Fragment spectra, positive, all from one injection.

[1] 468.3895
83.0857 : 63 [C6H11+]
85.1013 : 549 [C6H13+]
87.0441 : 71 [C4H7O2+]
87.0805 : 52 [C5H11O+]
89.0598 : 1000
99.1169 : 73 [C7H15+]
103.0754 : 59 [C5H11O2+]
117.0910 : 52 [C6H13O2+]
131.1067 : 135 [C7H15O2+]
133.0860 : 102
141.1638 : 82 [C10H21+]
177.1122 : 61
185.1901 : 74 [C12H25O+]
229.2164 : 261 [C14H29O2+]
243.2321 : 46 [C15H31O2+]
273.2425 : 107
287.2581 : 43
451.3625 : 72 [C24H51O7+ (NH3 lost)]
C24H54NO7+; most likely C24H50O7 as [M+NH4]+. No structure assigned. Likely class: Organooxygen compounds. RT 651 s.

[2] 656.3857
81.0701 : 51 [C6H9+]
87.0442 : 44 [C4H7O2+]
89.0598 : 297 [C4H9O2+]
95.0492 : 13
99.0441 : 1000 [C5H7O2+]
99.0805 : 69 [C6H11O+]
107.0854 : 12
131.0702 : 12
133.0860 : 120 [C6H13O3+]
143.0704 : 36
143.1069 : 11
177.1123 : 81 [C8H17O4+]
187.1328 : 12
195.1224 : 18
231.1223 : 23
275.1864 : 13
347.2069 : 75 [C17H31O7+]
445.2437 : 64
C30H58NO14+; most likely C30H54O14 as [M+NH4]+. No structure assigned. Likely class: Carboxylic acids and derivatives. RT 506 s.

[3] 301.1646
107.0856 : 193 [C8H11+]
113.0598 : 62 [C6H9O2+]
121.1012 : 433 [C9H13+]
131.0856 : 49 [C10H11+]
135.0804 : 155 [C9H11O+]
149.0962 : 1000 [C10H13O+]
163.0755 : 190 [C10H11O2+]
167.1067 : 47 [C10H15O2+]
177.0911 : 801
181.1223 : 241 [C11H17O2+]
191.1067 : 176 [C12H15O2+]
195.1016 : 60 [C11H15O3+]
209.1173 : 666 [C12H17O3+ (C3H8O3 lost)]
237.1122 : 311 [C13H17O4+ (C2H8O2 lost)]
241.1434 : 215 [C13H21O4+ (C2H4O2 lost)]
269.1383 : 123 [C14H21O5+ (CH4O lost)]
C15H25O6+; most likely C15H24O6 as [M+H]+. No structure assigned. RT 575 s.

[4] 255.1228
79.0544 : 27
91.0541 : 28
93.0699 : 24
107.0856 : 649 [C8H11+]
117.0699 : 51 [C9H9+]
121.0648 : 78 [C8H9O+]
123.0805 : 14
135.0805 : 1000 [C9H11O+]
139.1117 : 14
149.0598 : 67 [C9H9O2+]
163.0754 : 749 [C10H11O2+ (C3H8O3 lost)]
167.1067 : 188 [C10H15O2+ (C3H4O3 lost)]
177.0911 : 68 [C11H13O2+ (C2H6O3 lost)]
177.1271 : 18
181.0859 : 22
195.1016 : 275 [C11H15O3+ (C2H4O2 lost)]
223.0969 : 25
227.1276 : 59 [C12H19O4+ (CO lost)]
Composition C13H19O5+; not identified further. RT 537 s.

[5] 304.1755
91.0537 : 11
107.0855 : 230 [C8H11+]
135.0804 : 676 [C9H11O+]
151.1116 : 17
163.0753 : 1000 [C10H11O2+]
167.1066 : 148 [C10H15O2+]
177.0909 : 35
181.0858 : 16
195.1015 : 614 [C11H15O3+]
223.0965 : 134 [C12H15O4+ (C2H11NO2 lost)]
227.1277 : 406 [C12H19O4+ (C2H7NO2 lost)]
255.1227 : 451 [C13H19O5+ (CH7NO lost)]
Composition C14H26NO6+; not identified further. RT 536 s.

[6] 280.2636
81.0701 : 914 [C6H9+]
83.0857 : 488 [C6H11+]
93.0700 : 234 [C7H9+]
95.0856 : 1000 [C7H11+]
97.1012 : 374 [C7H13+]
100.0757 : 188 [C5H10NO+]
107.0855 : 252 [C8H11+]
109.1013 : 698 [C8H13+]
119.0856 : 240 [C9H11+]
121.1012 : 279 [C9H13+]
123.1168 : 335 [C9H15+]
133.1012 : 347 [C10H13+]
135.1168 : 209 [C10H15+]
147.1168 : 254 [C11H15+]
161.1326 : 221
245.2266 : 644 [C18H29+ (H2O + NH3 lost)]
263.2371 : 619 [C18H31O+ (NH3 lost)]
280.2635 : 538 [C18H34NO+ (precursor)]
Composition C18H34NO+; not identified further. RT 650 s.

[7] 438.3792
83.0857 : 68 [C6H11+]
85.1014 : 376 [C6H13+]
87.0442 : 62 [C4H7O2+]
89.0598 : 1000
95.0855 : 31
99.1169 : 37
103.0754 : 31
131.1068 : 168 [C7H15O2+]
133.0860 : 104
141.1638 : 54 [C10H21+]
147.1017 : 77 [C7H15O3+]
177.1124 : 67
185.1905 : 48 [C12H25O+]
229.2165 : 306 [C14H29O2+]
253.1653 : 34
273.2429 : 83
287.2585 : 60
393.3216 : 407 [C21H45O6+ (C2H7N lost)]
C23H52NO6+; most likely C23H48O6 as [M+NH4]+. No structure assigned. RT 638 s.

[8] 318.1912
113.0596 : 1000 [C6H9O2+]
121.1010 : 132 [C9H13+]
131.0854 : 17
149.0960 : 45 [C10H13O+]
177.0909 : 130
181.1221 : 90 [C11H17O2+]
191.1065 : 74 [C12H15O2+]
209.1170 : 91 [C12H17O3+]
241.1432 : 163 [C13H21O4+ (C2H7NO2 lost)]
269.1382 : 100 [C14H21O5+ (CH7NO lost)]
C15H28NO6+; most likely C15H24O6 as [M+NH4]+. No structure assigned. RT 568 s.
Chance of each structure for C15H24O6 [M+NH4]+: 7% 2-[2-(2-prop-2-enoyloxypropoxy)propoxy]propyl prop-2-enoate, C=CC(=O)OCC(C)OCC(C)OCC(C)OC(=O)C=C; 4% C=C(C)C(=O)OCCOCCCOCCOC(=O)C(=C)C; 89% none of these

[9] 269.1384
93.0699 : 26
105.0700 : 17
107.0856 : 174 [C8H11+]
121.1012 : 496 [C9H13+]
131.0856 : 50 [C10H11+]
135.0805 : 137 [C9H11O+]
149.0962 : 1000 [C10H13O+]
159.0807 : 23
163.0755 : 117 [C10H11O2+]
167.1071 : 20
177.0911 : 642 [C11H13O2+ (C3H8O3 lost)]
181.1224 : 158 [C11H17O2+ (C3H4O3 lost)]
191.1067 : 133 [C12H15O2+ (C2H6O3 lost)]
195.1016 : 22
209.1173 : 463 [C12H17O3+ (C2H4O2 lost)]
237.1122 : 136 [C13H17O4+ (CH4O lost)]
241.1435 : 91 [C13H21O4+ (CO lost)]
269.1401 : 24 [C14H21O5+ (precursor)]
Composition C14H21O5+; not identified further. RT 574 s.

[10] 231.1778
77.0058 : 78 [C2H5OS+]
81.0701 : 43 [C6H9+]
83.0857 : 118 [C6H11+]
85.1013 : 22 [C6H13+]
87.0264 : 58 [C4H7S+]
91.0213 : 28 [C3H7OS+]
95.0856 : 49 [C7H11+]
97.1013 : 109 [C7H13+]
101.0420 : 30 [C5H9S+]
105.0370 : 22 [C4H9OS+]
109.1013 : 37 [C8H13+]
111.1169 : 50 [C8H15+]
115.0577 : 39 [C6H11S+]
119.0526 : 17 [C5H11OS+]
129.0733 : 28 [C7H13S+]
133.0682 : 17 [C6H13OS+ (C7H14 lost)]
147.0839 : 25 [C7H15OS+ (C6H12 lost)]
231.1779 : 1000 [C13H27OS+ (precursor)]
C13H27OS+; most likely C13H26OS as [M+H]+. No structure assigned. RT 600 s.

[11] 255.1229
79.0544 : 21
91.0541 : 19
95.0856 : 15
107.0856 : 471 [C8H11+]
109.1012 : 15
135.0805 : 1000 [C9H11O+]
151.1120 : 22
163.0755 : 741 [C10H11O2+ (C3H8O3 lost)]
167.1068 : 117 [C10H15O2+ (C3H4O3 lost)]
177.0912 : 32
177.1276 : 18
181.0861 : 23
195.1017 : 291 [C11H15O3+ (C2H4O2 lost)]
195.1380 : 31
205.1227 : 16
223.0968 : 17
223.1327 : 15
227.1278 : 79 [C12H19O4+ (CO lost)]
Composition C13H19O5+; not identified further. RT 521 s.

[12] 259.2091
77.0059 : 89 [C2H5OS+]
81.0701 : 41 [C6H9+]
83.0857 : 126 [C6H11+]
85.1013 : 27 [C6H13+]
87.0264 : 60 [C4H7S+]
91.0213 : 20 [C3H7OS+]
95.0856 : 44 [C7H11+]
97.1013 : 106 [C7H13+]
101.0420 : 26 [C5H9S+]
105.0370 : 20 [C4H9OS+]
109.1013 : 25 [C8H13+]
111.1169 : 42 [C8H15+]
115.0577 : 24 [C6H11S+]
119.0526 : 20 [C5H11OS+]
129.0183 : 42
129.0733 : 18 [C7H13S+]
175.1146 : 29 [C9H19OS+ (C6H12 lost)]
259.2092 : 1000 [C15H31OS+ (precursor)]
C15H31OS+; most likely C15H30OS as [M+H]+. No structure assigned. RT 640 s.

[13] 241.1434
77.0058 : 38
81.0700 : 70 [C6H9+]
93.0699 : 60 [C7H9+]
95.0856 : 167 [C7H11+]
107.0855 : 341 [C8H11+]
109.1012 : 145 [C8H13+]
121.1012 : 747 [C9H13+]
123.1168 : 43 [C9H15+]
135.0805 : 256 [C9H11O+]
135.1168 : 95 [C10H15+]
149.0962 : 1000 [C10H13O+ (C3H8O3 lost)]
153.0547 : 42 [C8H9O3+ (C5H12O lost)]
163.0754 : 161 [C10H11O2+ (C3H10O2 lost)]
177.0911 : 216 [C11H13O2+ (C2H8O2 lost)]
181.1223 : 199 [C11H17O2+ (C2H4O2 lost)]
191.1067 : 75 [C12H15O2+ (CH6O2 lost)]
191.1794 : 144
209.1173 : 302 [C12H17O3+ (CH4O lost)]
C13H21O4+; most likely C13H20O4 as [M+H]+. No structure assigned. RT 572 s.

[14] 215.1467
77.0058 : 62 [C2H5OS+]
79.0544 : 8 [C6H7+]
81.0701 : 60 [C6H9+]
83.0857 : 66 [C6H11+]
91.0213 : 32 [C3H7OS+]
93.0700 : 12 [C7H9+]
95.0856 : 137 [C7H11+]
97.1012 : 40 [C7H13+]
105.0370 : 22 [C4H9OS+]
107.0856 : 13 [C8H11+]
109.1013 : 169 [C8H13+]
119.0528 : 11 [C5H11OS+ (C7H12 lost)]
123.0804 : 16 [C8H11O+ (C4H12S lost)]
123.1169 : 38 [C9H15+ (C3H8OS lost)]
155.1067 : 8
165.1639 : 56 [C12H21+ (H2OS lost)]
198.1489 : 9
215.1466 : 1000 [C12H23OS+ (precursor)]
C12H23OS+; most likely C12H22OS as [M+H]+. No structure assigned. RT 506 s.

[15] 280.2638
81.0701 : 912 [C6H9+]
83.0857 : 531 [C6H11+]
93.0699 : 218 [C7H9+]
95.0856 : 1000 [C7H11+]
97.1012 : 390 [C7H13+]
107.0856 : 219 [C8H11+]
109.1012 : 652 [C8H13+]
119.0856 : 246 [C9H11+]
121.1012 : 284 [C9H13+]
123.1168 : 334 [C9H15+]
133.1012 : 344 [C10H13+]
135.1168 : 199 [C10H15+]
147.1169 : 257 [C11H15+]
149.1325 : 196 [C11H17+]
161.1325 : 227
245.2266 : 609 [C18H29+ (H2O + NH3 lost)]
263.2371 : 609 [C18H31O+ (NH3 lost)]
280.2641 : 411 [C18H34NO+ (precursor)]
Composition C18H34NO+; not identified further. RT 633 s.

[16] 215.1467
77.0058 : 65 [C2H5OS+]
79.0545 : 7 [C6H7+]
81.0701 : 53 [C6H9+]
83.0857 : 75 [C6H11+]
91.0213 : 36 [C3H7OS+]
95.0856 : 124 [C7H11+]
97.1013 : 32 [C7H13+]
105.0370 : 24 [C4H9OS+]
107.0856 : 11 [C8H11+]
109.1013 : 153 [C8H13+]
111.1169 : 9 [C8H15+]
119.0526 : 8 [C5H11OS+ (C7H12 lost)]
121.1012 : 8 [C9H13+ (C3H10OS lost)]
123.1169 : 32 [C9H15+ (C3H8OS lost)]
159.0830 : 8 [C8H15OS+ (C4H8 lost)]
165.1639 : 55 [C12H21+ (H2OS lost)]
198.1488 : 8
215.1466 : 1000 [C12H23OS+ (precursor)]
C12H23OS+; most likely C12H22OS as [M+H]+. No structure assigned. RT 499 s.

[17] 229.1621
77.0058 : 55 [C2H5OS+]
81.0701 : 106 [C6H9+]
82.0734 : 20
83.0857 : 78 [C6H11+]
91.0212 : 34 [C3H7OS+]
95.0856 : 166 [C7H11+]
96.0889 : 58
97.1012 : 93 [C7H13+]
105.0370 : 25 [C4H9OS+]
109.1013 : 162 [C8H13+]
110.1046 : 42
111.1169 : 24 [C8H15+]
119.0526 : 27 [C5H11OS+]
123.1168 : 107 [C9H15+]
176.1516 : 77
179.1795 : 49 [C13H23+ (H2OS lost)]
194.1622 : 34
229.1622 : 1000 [C13H25OS+ (precursor)]
C13H25OS+; most likely C13H24OS as [M+H]+. No structure assigned. RT 566 s.

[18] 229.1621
77.0058 : 47 [C2H5OS+]
81.0700 : 65 [C6H9+]
83.0857 : 62 [C6H11+]
91.0212 : 44 [C3H7OS+]
95.0855 : 91 [C7H11+]
97.1012 : 68 [C7H13+]
105.0369 : 26 [C4H9OS+]
107.0855 : 9 [C8H11+]
109.1012 : 118 [C8H13+]
111.1168 : 20 [C8H15+]
119.0526 : 13 [C5H11OS+]
121.1012 : 11 [C9H13+]
123.1168 : 102 [C9H15+]
133.0683 : 8 [C6H13OS+ (C7H12 lost)]
137.1325 : 17 [C10H17+ (C3H8OS lost)]
159.0836 : 7 [C8H15OS+ (C5H10 lost)]
179.1795 : 53 [C13H23+ (H2OS lost)]
229.1621 : 1000 [C13H25OS+ (precursor)]
C13H25OS+; most likely C13H24OS as [M+H]+. No structure assigned. RT 553 s.

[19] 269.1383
93.0698 : 24
105.0696 : 14
121.1010 : 571 [C9H13+]
131.0854 : 38
135.0803 : 11
149.0959 : 1000 [C10H13O+]
153.1271 : 10
159.0804 : 15
177.0908 : 458 [C11H13O2+ (C3H8O3 lost)]
181.1220 : 94 [C11H17O2+ (C3H4O3 lost)]
191.1063 : 90 [C12H15O2+ (C2H6O3 lost)]
209.1169 : 331 [C12H17O3+ (C2H4O2 lost)]
237.1118 : 68 [C13H17O4+ (CH4O lost)]
241.1431 : 62 [C13H21O4+ (CO lost)]
269.1375 : 13 [C14H21O5+ (precursor)]
Composition C14H21O5+; not identified further. RT 562 s.

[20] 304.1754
93.0698 : 91 [C7H9+]
95.0854 : 22
107.0854 : 25
121.0647 : 472 [C8H9O+]
135.0804 : 31
149.0597 : 1000 [C9H9O2+]
153.0909 : 39
163.0753 : 38
167.0703 : 33
181.0858 : 238
195.1015 : 448 [C11H15O3+]
209.0808 : 22
213.1120 : 137 [C11H17O4+ (C3H9NO2 lost)]
223.0969 : 26
227.1277 : 384 [C12H19O4+ (C2H7NO2 lost)]
227.1832 : 76
241.1069 : 119 [C12H17O5+ (C2H9NO lost)]
255.1227 : 327 [C13H19O5+ (CH7NO lost)]
C14H26NO6+; most likely C14H22O6 as [M+NH4]+. No structure assigned. RT 550 s.

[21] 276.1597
83.0857 : 20
130.0652 : 270 [C9H8N+]
132.0443 : 26
148.0757 : 120 [C9H10NO+]
149.0962 : 12
158.0602 : 104 [C10H8NO+]
167.1068 : 60 [C10H15O2+]
176.0706 : 1000 [C10H10NO2+]
195.1016 : 27
213.1121 : 34
227.1279 : 30
Composition C16H22NO3+; not identified further. RT 501 s.
Chance of each structure for C16H21NO3 [M+H]+: 4% CC1(C)OC(=CC=Nc2ccccc2CO)OC1(C)C; 4% CC1(O)C(=O)Nc2ccccc2C1OC1CCCCC1 (in silico); 4% N-(2-acetylphenyl)-2-cyclohexyloxyacetamide, CC(=O)c1ccccc1NC(=O)COC1CCCCC1; 88% none of these

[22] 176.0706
120.0809 : 89 [C8H10N+ (C2O2 lost)]
130.0653 : 1000 [C9H8N+ (CH2O2 lost)]
132.0445 : 160 [C8H6NO+ (C2H4O lost)]
148.0758 : 349 [C9H10NO+ (CO lost)]
158.0602 : 438 [C10H8NO+ (H2O lost)]
176.0706 : 198 [C10H10NO2+ (precursor)]
Composition C10H10NO2+; not identified further. RT 503 s.

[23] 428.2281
99.0442 : 500 [C5H7O2+]
119.0856 : 296 [C9H11+]
227.1076 : 382 [C15H15O2+]
241.1232 : 376
255.1385 : 500
273.1490 : 390
283.1335 : 559 [C18H19O3+]
301.1439 : 584 [C18H21O4+]
315.1597 : 652 [C19H23O4+]
319.1548 : 304 [C18H23O5+]
329.1387 : 456 [C19H21O5+ (C2H13NO3 lost)]
333.1705 : 511 [C19H25O5+ (C2H9NO3 lost)]
343.1546 : 371 [C20H23O5+ (CH11NO3 lost)]
347.1866 : 304 [C20H27O5+ (CH7NO3 lost)]
361.1643 : 884 [C20H25O6+ (CH9NO2 lost)]
379.1768 : 773 [C20H27O7+ (CH7NO lost)]
393.1912 : 1000 [C21H29O7+ (H2O + NH3 lost)]
411.2064 : 333
C21H34NO8+; most likely C21H30O8 as [M+NH4]+. No structure assigned. RT 511 s.

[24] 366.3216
83.0857 : 122 [C6H11+]
85.1013 : 1000 [C6H13+]
87.0442 : 93 [C4H7O2+]
89.0598 : 855
97.1013 : 48 [C7H13+]
99.1169 : 109 [C7H15+]
103.0754 : 80 [C5H11O2+]
117.0911 : 114 [C6H13O2+]
133.0860 : 314
141.1638 : 172 [C10H21+]
175.1330 : 47 [C9H19O3+]
185.1901 : 154 [C12H25O+]
191.1279 : 71 [C9H19O4+]
209.1385 : 61 [C9H21O5+]
229.2164 : 95
273.2426 : 174 [C16H33O3+ (C3H11NO2 lost)]
331.2845 : 39
349.2952 : 452 [C19H41O5+ (NH3 lost)]
C19H44NO5+; most likely C19H40O5 as [M+NH4]+. No structure assigned. RT 639 s.

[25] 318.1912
107.0855 : 65 [C8H11+]
113.0598 : 68 [C6H9O2+]
121.1012 : 319 [C9H13+]
131.0855 : 28
135.0805 : 53 [C9H11O+]
149.0962 : 961 [C10H13O+]
163.0755 : 89 [C10H11O2+]
167.1069 : 17
177.0911 : 992
181.1223 : 206 [C11H17O2+]
191.1067 : 186 [C12H15O2+]
195.1016 : 33
205.0860 : 22
209.1173 : 1000 [C12H17O3+]
237.1123 : 734 [C13H17O4+ (C2H11NO2 lost)]
241.1436 : 381 [C13H21O4+ (C2H7NO2 lost)]
269.1385 : 762 [C14H21O5+ (CH7NO lost)]
301.1641 : 17
C15H28NO6+; most likely C15H24O6 as [M+NH4]+. No structure assigned. RT 574 s.

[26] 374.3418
83.0857 : 8 [C6H11+]
85.1013 : 85 [C6H13+]
114.1278 : 101 [C7H16N+]
126.1278 : 20 [C8H16N+]
127.1481 : 7 [C9H19+]
135.0805 : 36 [C9H11O+]
163.1118 : 14 [C11H15O+]
166.1227 : 20 [C10H16NO+]
177.1274 : 8 [C12H17O+]
248.2013 : 13 [C16H26NO+]
261.2215 : 64 [C18H29O+]
292.2636 : 19 [C19H34NO+ (C6H10 lost)]
356.3316 : 15 [C25H42N+ (H2O lost)]
374.3415 : 1000 [C25H44NO+ (precursor)]
C25H44NO+; most likely C25H43NO as [M+H]+. No structure assigned. Likely class: Benzene and substituted derivatives. RT 592 s.

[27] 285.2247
77.0058 : 50 [C2H5OS+]
81.0700 : 90 [C6H9+]
83.0857 : 89 [C6H11+]
91.0212 : 28 [C3H7OS+]
95.0855 : 130 [C7H11+]
97.1012 : 80 [C7H13+]
105.0369 : 18 [C4H9OS+]
109.1012 : 107 [C8H13+]
111.1168 : 44 [C8H15+]
123.1168 : 72 [C9H15+]
125.1325 : 19 [C9H17+]
133.0682 : 22 [C6H13OS+]
137.1325 : 36 [C10H17+]
147.0838 : 26 [C7H15OS+]
151.1482 : 23 [C11H19+]
161.0995 : 22 [C8H17OS+]
235.2422 : 28 [C17H31+ (H2OS lost)]
285.2246 : 1000 [C17H33OS+ (precursor)]
C17H33OS+; most likely C17H32OS as [M+H]+. No structure assigned. RT 651 s.

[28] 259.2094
77.0058 : 108 [C2H5OS+]
81.0701 : 28 [C6H9+]
83.0857 : 120 [C6H11+]
85.1013 : 38 [C6H13+]
87.0264 : 27 [C4H7S+]
91.0212 : 36 [C3H7OS+]
95.0855 : 28 [C7H11+]
97.1012 : 101 [C7H13+]
101.0420 : 21 [C5H9S+]
105.0369 : 26 [C4H9OS+]
109.1012 : 19 [C8H13+]
111.1169 : 36 [C8H15+]
119.0525 : 25 [C5H11OS+]
133.0681 : 28 [C6H13OS+]
147.0839 : 20 [C7H15OS+]
161.0995 : 19 [C8H17OS+ (C7H14 lost)]
175.1151 : 20 [C9H19OS+ (C6H12 lost)]
259.2091 : 1000 [C15H31OS+ (precursor)]
C15H31OS+; most likely C15H30OS as [M+H]+. No structure assigned. RT 634 s.

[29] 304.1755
93.0699 : 94 [C7H9+]
95.0855 : 44 [C7H11+]
107.0855 : 191 [C8H11+]
121.0648 : 95 [C8H9O+]
135.0804 : 703 [C9H11O+]
139.1115 : 33
149.0598 : 282 [C9H9O2+]
153.0911 : 68 [C9H13O2+]
163.0754 : 1000 [C10H11O2+]
167.1069 : 113 [C10H15O2+]
181.0860 : 152
195.1017 : 729 [C11H15O3+]
213.1122 : 72 [C11H17O4+ (C3H9NO2 lost)]
223.0966 : 177 [C12H15O4+ (C2H11NO2 lost)]
227.1279 : 680 [C12H19O4+ (C2H7NO2 lost)]
241.1062 : 35
255.1229 : 619 [C13H19O5+ (CH7NO lost)]
286.2525 : 33
C14H26NO6+; most likely C14H22O6 as [M+NH4]+. No structure assigned. RT 544 s.

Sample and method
Source given for the study: environmental samples
Instrument: Q Exactive
Study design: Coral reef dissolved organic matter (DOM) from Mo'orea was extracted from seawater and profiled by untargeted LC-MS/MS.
Setting: coral reef, Mo'orea
Material: seawater DOM (PPL extract)
Method: Q Exactive LC-MS/MS, PPL extract
Title: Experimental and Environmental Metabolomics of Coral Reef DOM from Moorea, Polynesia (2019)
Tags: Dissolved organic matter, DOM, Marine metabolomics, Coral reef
